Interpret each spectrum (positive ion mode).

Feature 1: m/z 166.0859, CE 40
55.0599|7%, 66.9305|7%, 81.9426|7%, 103.0540|10% C8H7+ (loss of CH5NO2), 104.9072|7%, 120.0196|16% C7H4O2+•, 120.0806|100% C8H10N+ (loss of CH2O2), 124.0871|15%, 143.0368|19%, 161.0472|8%, 162.1380|8%
Assignment: C9H12NO2+; most likely C9H11NO2 as [M+H]+. No structure assigned. Confidence 0.97. tR 0.1 min.
Candidates for C9H11NO2 [M+H]+, with the chance of each: Phenylalanine, NC(Cc1ccccc1)C(=O)O, p=0.30; something else, p=0.70

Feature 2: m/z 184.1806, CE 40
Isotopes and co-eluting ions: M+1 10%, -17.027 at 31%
58.0652|5% C3H8N+, 70.0652|12% C4H8N+, 72.0808|93% C4H10N+, 84.0807|8% C5H10N+, 96.0807|18% C6H10N+ (loss of C4H12N2), 98.0963|5% C6H12N+ (loss of C4H10N2), 110.0964|2%, 113.1073|100% C6H13N2+ (loss of C4H9N), 115.1226|2%, 139.0489|1%, 139.1228|5% C8H15N2+ (loss of C2H7N), 141.1384|3%, 182.1945|1%
Assignment: Composition C10H22N3+; not identified further. Confidence 1.00. tR 0.2 min.

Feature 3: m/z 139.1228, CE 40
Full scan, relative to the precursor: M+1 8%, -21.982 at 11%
50.9086|1%, 70.0651|2% C4H8N+ (loss of C4H7N), 92.1104|2%, 96.0808|1% C6H10N+ (loss of C2H5N), 97.0761|5% C5H9N2+ (loss of C3H6), 98.0964|6% C6H12N+ (loss of C2H3N), 105.9783|1%, 111.0916|8% C6H11N2+ (loss of C2H4), 121.0398|2%, 122.0969|1% C8H12N+ (loss of NH3), 139.1230|100% precursor
Assignment: Composition C8H15N2+; not identified further. Confidence 1.00. tR 0.2 min.

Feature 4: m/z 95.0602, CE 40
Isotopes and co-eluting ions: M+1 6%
54.0342|100% C3H4N+ (loss of C2H3N), 66.0901|5%, 74.9487|5%, 88.0490|5%, 95.0600|30% precursor
Assignment: Composition C5H7N2+; not identified further. Confidence 0.98. tR 0.4 min.

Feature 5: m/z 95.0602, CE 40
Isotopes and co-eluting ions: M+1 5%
50.0165|6%, 54.0342|100% C3H4N+ (loss of C2H3N), 95.0602|26% precursor
Assignment: Composition C5H7N2+; not identified further. Confidence 0.99. tR 0.8 min.

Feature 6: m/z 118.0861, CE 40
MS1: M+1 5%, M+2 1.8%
55.0546|9% C4H7+ (loss of CH5NO2), 59.0606|1%, 72.0808|100% C4H10N+ (loss of CH2O2), 118.0857|4% precursor
Assignment: Composition C5H12NO2+; not identified further. Likely class: Carboxylic acids and derivatives. Confidence 1.00. tR 0.9 min.

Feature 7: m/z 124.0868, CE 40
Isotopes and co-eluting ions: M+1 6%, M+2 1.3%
83.0602|5% C4H7N2+ (loss of C2H3N), 104.1044|1%, 107.0603|2% C6H7N2+ (loss of NH3), 124.0869|100% precursor
Assignment: Composition C6H10N3+; not identified further. Confidence 1.00. tR 1.2 min.

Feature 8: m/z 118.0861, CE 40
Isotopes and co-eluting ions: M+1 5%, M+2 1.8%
55.0545|9% C4H7+ (loss of CH5NO2), 72.0808|100% C4H10N+ (loss of CH2O2), 118.0861|4% precursor
Assignment: Composition C5H12NO2+; not identified further. Likely class: Carboxylic acids and derivatives. Confidence 1.00. tR 1.3 min.

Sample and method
Organism or sample type: Mus musculus
Instrument: Thermo Q Exactive Orbitrap
Sample: material: tumor interstitial fluid (pancreatic ductal adenocarcinoma); treatment: vehicle (saline, oral gavage); time: 2 hours after treatment; chromatography: HILIC; XBridge Amide (100 x 4.6mm,3.5um)
Data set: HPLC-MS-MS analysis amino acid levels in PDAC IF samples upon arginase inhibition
